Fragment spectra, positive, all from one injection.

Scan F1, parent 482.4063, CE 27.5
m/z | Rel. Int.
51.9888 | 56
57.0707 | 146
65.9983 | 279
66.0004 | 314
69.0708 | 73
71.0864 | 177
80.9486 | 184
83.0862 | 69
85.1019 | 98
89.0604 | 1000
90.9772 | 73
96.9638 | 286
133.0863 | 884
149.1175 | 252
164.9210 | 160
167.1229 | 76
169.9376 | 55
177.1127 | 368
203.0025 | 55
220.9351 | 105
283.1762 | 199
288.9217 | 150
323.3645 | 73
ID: Composition C25H56NO7+; not identified further. Likely class: Organooxygen compounds. Retention time: 0.6 min.
Peaks:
  283.1762 = C12H27O7+
  149.1175 = C7H17O3+
  85.1019 = C6H13+
  83.0862 = C6H11+
  71.0864 = C5H11+
  69.0708 = C5H9+
  57.0707 = C4H9+

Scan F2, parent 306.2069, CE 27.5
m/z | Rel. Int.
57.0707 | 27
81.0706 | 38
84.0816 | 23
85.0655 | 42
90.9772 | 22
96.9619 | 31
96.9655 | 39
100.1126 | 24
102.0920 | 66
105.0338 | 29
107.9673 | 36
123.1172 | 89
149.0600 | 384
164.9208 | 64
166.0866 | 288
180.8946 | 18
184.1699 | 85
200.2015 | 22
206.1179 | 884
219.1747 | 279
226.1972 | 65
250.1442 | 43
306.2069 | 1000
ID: Composition C18H28NO3+; not identified further. Likely class: Benzene and substituted derivatives. Retention time: 0.9 min.
Peaks:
  306.2069 = C18H28NO3+ (precursor)
  250.1442 = C14H20NO3+
  219.1747 = C15H23O+
  206.1179 = C12H16NO2+
  184.1699 = C11H22NO+
  166.0866 = C9H12NO2+
  149.0600 = C9H9O2+
  123.1172 = C9H15+
  102.0920 = C5H12NO+
  85.0655 = C5H9O+
  81.0706 = C6H9+

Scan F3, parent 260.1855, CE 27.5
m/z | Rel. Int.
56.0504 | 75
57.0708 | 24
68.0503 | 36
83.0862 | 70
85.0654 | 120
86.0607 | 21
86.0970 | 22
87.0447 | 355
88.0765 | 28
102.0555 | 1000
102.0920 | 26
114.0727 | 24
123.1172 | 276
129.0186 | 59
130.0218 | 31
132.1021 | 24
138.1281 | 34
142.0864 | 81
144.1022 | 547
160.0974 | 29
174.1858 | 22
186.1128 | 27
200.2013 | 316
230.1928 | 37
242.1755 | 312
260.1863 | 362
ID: Best ion formula, uncertain: C13H26NO4+. Retention time: 0.9 min.
Peaks:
  260.1863 = C13H26NO4+ (precursor)
  242.1755 = C13H24NO3+
  144.1022 = C7H14NO2+
  142.0864 = C7H12NO2+
  129.0186 = C5H5O4+
  123.1172 = C9H15+
  102.0555 = C4H8NO2+
  87.0447 = C4H7O2+
  85.0654 = C5H9O+
  83.0862 = C6H11+
  56.0504 = C3H6N+

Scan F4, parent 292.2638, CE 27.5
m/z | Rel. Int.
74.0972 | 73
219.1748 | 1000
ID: Composition C19H34NO+; not identified further. Likely class: Benzene and substituted derivatives. Retention time: 0.9 min.
Peaks:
  219.1748 = C15H23O+
  74.0972 = C4H12N+

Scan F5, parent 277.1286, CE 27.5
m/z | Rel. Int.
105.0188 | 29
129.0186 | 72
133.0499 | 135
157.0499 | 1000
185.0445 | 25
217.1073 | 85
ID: C12H20O7, seen as [M+H]+. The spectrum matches Triethyl citrate, CCOC(=O)CC(O)(CC(=O)OCC)C(=O)OCC (MSI level 2). Compound class: Organic acids and derivatives / Carboxylic acids and derivatives. Retention time: 0.9 min.
Peaks:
  157.0499 = C7H9O4+
  133.0499 = C5H9O4+
  129.0186 = C5H5O4+
  105.0188 = C3H5O4+

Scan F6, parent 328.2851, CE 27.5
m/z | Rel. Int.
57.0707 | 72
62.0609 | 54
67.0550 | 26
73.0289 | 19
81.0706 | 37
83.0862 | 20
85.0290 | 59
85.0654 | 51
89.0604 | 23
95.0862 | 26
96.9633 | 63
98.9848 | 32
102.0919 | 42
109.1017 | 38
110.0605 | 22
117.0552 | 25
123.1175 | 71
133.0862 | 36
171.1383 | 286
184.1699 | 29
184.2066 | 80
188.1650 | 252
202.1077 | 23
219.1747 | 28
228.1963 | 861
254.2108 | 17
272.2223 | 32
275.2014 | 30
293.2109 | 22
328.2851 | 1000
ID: Ion C19H38NO3+, likely [M+H]+ of C19H37NO3; structure open. Retention time: 1.0 min.
Peaks:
  328.2851 = C19H38NO3+ (precursor)
  228.1963 = C13H26NO2+
  188.1650 = C10H22NO2+
  184.2066 = C12H26N+
  171.1383 = C10H19O2+
  123.1175 = C9H15+
  109.1017 = C8H13+
  102.0919 = C5H12NO+
  85.0654 = C5H9O+
  85.0290 = C4H5O2+
  81.0706 = C6H9+
  62.0609 = C2H8NO+
  57.0707 = C4H9+

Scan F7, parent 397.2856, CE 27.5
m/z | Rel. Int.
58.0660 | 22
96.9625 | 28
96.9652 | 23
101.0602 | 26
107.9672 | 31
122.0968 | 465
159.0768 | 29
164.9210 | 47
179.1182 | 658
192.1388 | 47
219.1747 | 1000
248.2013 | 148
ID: Ion C25H37N2O2+, likely [M+H]+ of C25H36N2O2; structure open. Retention time: 1.0 min.
Peaks:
  248.2013 = C16H26NO+
  219.1747 = C15H23O+
  192.1388 = C12H18NO+
  179.1182 = C10H15N2O+
  122.0968 = C8H12N+

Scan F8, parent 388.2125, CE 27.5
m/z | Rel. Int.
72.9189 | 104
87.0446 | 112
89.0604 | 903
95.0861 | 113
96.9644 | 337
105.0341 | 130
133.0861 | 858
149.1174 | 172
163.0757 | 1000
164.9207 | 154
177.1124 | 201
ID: Best ion formula, uncertain: C22H30NO5+. Retention time: 1.5 min.
Peaks:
  163.0757 = C10H11O2+
  149.1174 = C7H17O3+
  105.0341 = C7H5O+
  95.0861 = C7H11+
  87.0446 = C4H7O2+

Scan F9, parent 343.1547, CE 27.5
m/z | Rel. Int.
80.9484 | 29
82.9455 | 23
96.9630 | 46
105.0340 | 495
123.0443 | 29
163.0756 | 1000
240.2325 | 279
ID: Composition C20H23O5+; not identified further. Likely class: Benzene and substituted derivatives. Retention time: 1.5 min.
Peaks:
  163.0756 = C10H11O2+
  105.0340 = C7H5O+

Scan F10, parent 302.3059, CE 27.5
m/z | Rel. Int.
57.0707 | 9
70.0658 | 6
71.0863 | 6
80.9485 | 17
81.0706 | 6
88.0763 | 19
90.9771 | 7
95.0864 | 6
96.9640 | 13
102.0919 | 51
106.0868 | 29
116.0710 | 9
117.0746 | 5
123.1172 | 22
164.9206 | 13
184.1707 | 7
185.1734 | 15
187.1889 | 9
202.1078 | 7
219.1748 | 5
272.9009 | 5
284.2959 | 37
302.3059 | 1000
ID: Composition C18H40NO2+; not identified further. Retention time: 1.7 min.
Peaks:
  302.3059 = C18H40NO2+ (precursor)
  284.2959 = C18H38NO+
  123.1172 = C9H15+
  106.0868 = C4H12NO2+
  102.0919 = C5H12NO+
  95.0864 = C7H11+
  88.0763 = C4H10NO+
  81.0706 = C6H9+
  71.0863 = C5H11+
  70.0658 = C4H8N+
  57.0707 = C4H9+
Possible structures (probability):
  stearic acid, CCCCCCCCCCCCCCCCCC(=O)O as [M+NH4]+: 0.30
  2,2'-(Tetradecylimino)diethanol, CCCCCCCCCCCCCCN(CCO)CCO as [M+H]+: 0.23
  none of these: 0.47

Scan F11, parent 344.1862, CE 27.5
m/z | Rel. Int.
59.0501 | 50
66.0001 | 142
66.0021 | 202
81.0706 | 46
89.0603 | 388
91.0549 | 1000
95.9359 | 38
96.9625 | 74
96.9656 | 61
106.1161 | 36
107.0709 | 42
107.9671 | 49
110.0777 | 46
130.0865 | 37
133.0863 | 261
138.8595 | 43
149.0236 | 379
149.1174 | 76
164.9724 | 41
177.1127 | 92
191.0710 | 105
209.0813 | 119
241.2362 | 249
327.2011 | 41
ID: Composition C20H26NO4+; not identified further. Retention time: 1.7 min.
Peaks:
  209.0813 = C11H13O4+
  191.0710 = C11H11O3+
  149.1174 = C7H17O3+
  149.0236 = C8H5O3+
  107.0709 = C4H11O3+
  91.0549 = C7H7+
  81.0706 = C6H9+
  59.0501 = C3H7O+

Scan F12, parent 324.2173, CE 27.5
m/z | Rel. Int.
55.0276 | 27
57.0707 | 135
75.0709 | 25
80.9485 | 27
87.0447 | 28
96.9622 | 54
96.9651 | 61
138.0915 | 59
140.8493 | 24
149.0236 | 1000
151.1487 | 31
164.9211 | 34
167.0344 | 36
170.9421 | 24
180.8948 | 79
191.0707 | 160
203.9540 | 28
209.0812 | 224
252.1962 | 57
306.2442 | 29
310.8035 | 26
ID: Ion C18H30NO4+, likely [M+NH4]+ of C18H26O4; structure open. Likely class: Benzene and substituted derivatives. Retention time: 1.8 min.
Peaks:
  252.1962 = C15H26NO2+
  209.0812 = C11H13O4+
  149.0236 = C8H5O3+
  57.0707 = C4H9+

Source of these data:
Organism or sample type: Homo sapiens
Instrument: Thermo Q Exactive Orbitrap
Clinical group: healthy
Material: adipose tissue
Extract: acetonitrile phase (polar lipids)
Sample: extraction phase: ACN; sample source: Abdominal WAT
Project: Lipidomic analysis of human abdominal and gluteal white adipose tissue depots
